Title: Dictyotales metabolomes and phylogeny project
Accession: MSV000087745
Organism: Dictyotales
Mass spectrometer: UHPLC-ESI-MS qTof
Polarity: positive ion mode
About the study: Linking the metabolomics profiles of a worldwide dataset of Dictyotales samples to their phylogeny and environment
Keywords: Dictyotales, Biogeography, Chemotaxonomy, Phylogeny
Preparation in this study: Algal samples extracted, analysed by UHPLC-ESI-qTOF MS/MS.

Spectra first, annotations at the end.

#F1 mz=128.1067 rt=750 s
+++, over 30%	128.1097, 85.0773, 83.0609, 70.0643 [C4H8N+ (C3H6O lost)], 60.0449 [C2H6NO+ (C5H8 lost)], 58.0657 [C3H8N+ (C4H6O lost)], 46.0658 [C2H8N+ (C5H6O lost)], 45.0535
++, 10 to 30%	124.9276, 100.1097, 100.0751 [C5H10NO+ (C2H4 lost)], 99.0623, 97.0887, 92.0474, 88.0759 [C4H10NO+ (C3H4 lost)], 84.0810 [C5H10N+ (C2H4O lost)], 71.0645, 69.0685
#F2 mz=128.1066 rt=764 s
+++, over 30%	123.0150, 60.0438 [C2H6NO+ (C5H8 lost)], 58.0650 [C3H8N+ (C4H6O lost)], 55.0531
++, 10 to 30%	98.0979, 97.0659, 94.0638, 87.0909, 86.0961 [C5H12N+ (C2H2O lost)], 74.0969 [C4H12N+ (C3H2O lost)], 69.0693 [C5H9+ (C2H5NO lost)]
+, up to 10%	126.1280, 95.9505, 92.0482, 85.0764, 83.0606, 81.0698 [C6H9+ (CH5NO lost)]
#F3 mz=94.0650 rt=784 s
+++, over 30%	94.0652 [C6H8N+ (precursor)]
++, 10 to 30%	53.0384 [C4H5+ (C2H3N lost)]
+, up to 10%	92.0497, 79.0410, 78.0334 [C5H4N+ (CH4 lost)], 78.0259, 67.0524, 67.0423, 54.0426, 52.0300, 51.0230 [C4H3+ (C2H5N lost)]
#F4 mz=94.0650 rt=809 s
+++, over 30%	94.0656 [C6H8N+ (precursor)]
++, 10 to 30%	78.0336 [C5H4N+ (CH4 lost)], 53.0389 [C4H5+ (C2H3N lost)]
+, up to 10%	79.0417 [C5H5N+•], 78.9907, 67.0530, 66.0461, 54.0542, 52.0295, 51.0228 [C4H3+ (C2H5N lost)]
#F5 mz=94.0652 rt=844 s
+++, over 30%	94.0653 [C6H8N+ (precursor)]
++, 10 to 30%	78.0331 [C5H4N+ (CH4 lost)], 67.0541 [C5H7+ (HCN lost)]
+, up to 10%	92.0502, 79.0406, 53.0390 [C4H5+ (C2H3N lost)], 52.0306, 51.0234 [C4H3+ (C2H5N lost)], 47.9622
#F6 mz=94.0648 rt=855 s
+++, over 30%	94.0652 [C6H8N+ (precursor)]
++, 10 to 30%	79.0413 [C5H5N+•], 53.0388 [C4H5+ (C2H3N lost)]
+, up to 10%	92.0482, 79.0524, 78.0344 [C5H4N+ (CH4 lost)], 67.0546 [C5H7+ (HCN lost)], 52.0307, 52.0182 [C3H2N+ (C3H6 lost)]
#F7 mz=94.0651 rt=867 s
+++, over 30%	94.0650 [C6H8N+ (precursor)]
+, up to 10%	92.0474, 78.0345 [C5H4N+ (CH4 lost)], 67.0528, 65.0393 [C5H5+ (CH3N lost)], 53.0385 [C4H5+ (C2H3N lost)], 52.0316
#F8 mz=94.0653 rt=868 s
+++, over 30%	94.0644 [C6H8N+ (precursor)]
++, 10 to 30%	53.0387 [C4H5+ (C2H3N lost)], 51.0229 [C4H3+ (C2H5N lost)]
+, up to 10%	92.0490, 65.0383 [C5H5+ (CH3N lost)], 50.0156 [C4H2+•], 47.9666
#F9 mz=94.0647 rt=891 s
+++, over 30%	94.0652 [C6H8N+ (precursor)]
++, 10 to 30%	53.0383 [C4H5+ (C2H3N lost)]
+, up to 10%	78.0354, 67.0546 [C5H7+ (HCN lost)], 66.0422, 52.0299
#F10 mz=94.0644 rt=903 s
+++, over 30%	94.0649 [C6H8N+ (precursor)]
++, 10 to 30%	78.0333 [C5H4N+ (CH4 lost)], 53.0380 [C4H5+ (C2H3N lost)]
+, up to 10%	79.0429, 52.9950
#F11 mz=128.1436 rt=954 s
+++, over 30%	128.1430
++, 10 to 30%	98.0956 [C6H12N+ (C2H6 lost)], 60.0455, 58.0648 [C3H8N+ (C5H10 lost)], 55.0540 [C4H7+ (C4H11N lost)]
+, up to 10%	126.1308, 125.0886, 100.0725, 85.0751, 83.0853 [C6H11+ (C2H7N lost)], 72.0429, 70.0737, 70.0646 [C4H8N+ (C4H10 lost)], 69.0697 [C5H9+ (C3H9N lost)], 59.0595, 57.0567, 56.0504 [C3H6N+ (C5H12 lost)], 53.0012
#F12 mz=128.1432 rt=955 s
+++, over 30%	128.1436 [C8H18N+ (precursor)]
++, 10 to 30%	58.0650 [C3H8N+ (C5H10 lost)], 55.0544 [C4H7+ (C4H11N lost)]
+, up to 10%	126.1273, 125.9741, 100.0764, 85.0764, 84.0799 [C5H10N+ (C3H8 lost)], 83.0853 [C6H11+ (C2H7N lost)], 72.0435, 70.0660 [C4H8N+ (C4H10 lost)], 69.0694 [C5H9+ (C3H9N lost)], 69.0325, 60.0462, 59.0607, 56.0562, 56.0495 [C3H6N+ (C5H12 lost)], 52.0293
#F13 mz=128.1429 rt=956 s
+++, over 30%	128.1436 [C8H18N+ (precursor)]
++, 10 to 30%	70.0646 [C4H8N+ (C4H10 lost)], 69.0705 [C5H9+ (C3H9N lost)], 58.0651 [C3H8N+ (C5H10 lost)], 55.0541 [C4H7+ (C4H11N lost)]
+, up to 10%	100.1117 [C6H14N+ (C2H4 lost)], 100.0775, 98.0957 [C6H12N+ (C2H6 lost)], 85.0760, 85.0389, 84.0923, 84.0811 [C5H10N+ (C3H8 lost)], 74.0972 [C4H12N+ (C4H6 lost)], 72.0449, 68.0497, 60.0404, 59.0597, 55.9263

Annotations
F1 (128.1067): Ion formula C7H14NO+; adduct and structure open.
F2 (128.1066): Ion formula C7H14NO+; adduct and structure open. (p = 0.96)
F3 (94.0650): Ion formula C6H8N+; adduct and structure open. (p = 1.00)
F4 (94.0650): Ion formula C6H8N+; adduct and structure open. Class: Pyridines and derivatives. (p = 1.00)
F5 (94.0652): Ion formula C6H8N+; adduct and structure open. Class: Pyridines and derivatives. (p = 1.00)
F6 (94.0648): Ion formula C6H8N+; adduct and structure open. (p = 1.00)
F7 (94.0651): Ion formula C6H8N+; adduct and structure open.
F8 (94.0653): Ion formula C6H8N+; adduct and structure open. (p = 1.00)
F9 (94.0647): Ion formula C6H8N+; adduct and structure open. (p = 1.00)
F10 (94.0644): Ion formula C6H8N+; adduct and structure open. (p = 1.00)
F11 (128.1436): Likely formula C8H17N ([M+H]+, ion C8H18N+). (p = 0.94)
F12 (128.1432): Likely formula C8H17N ([M+H]+, ion C8H18N+). (p = 0.92)
F13 (128.1429): Likely formula C8H17N ([M+H]+, ion C8H18N+). (p = 0.93)
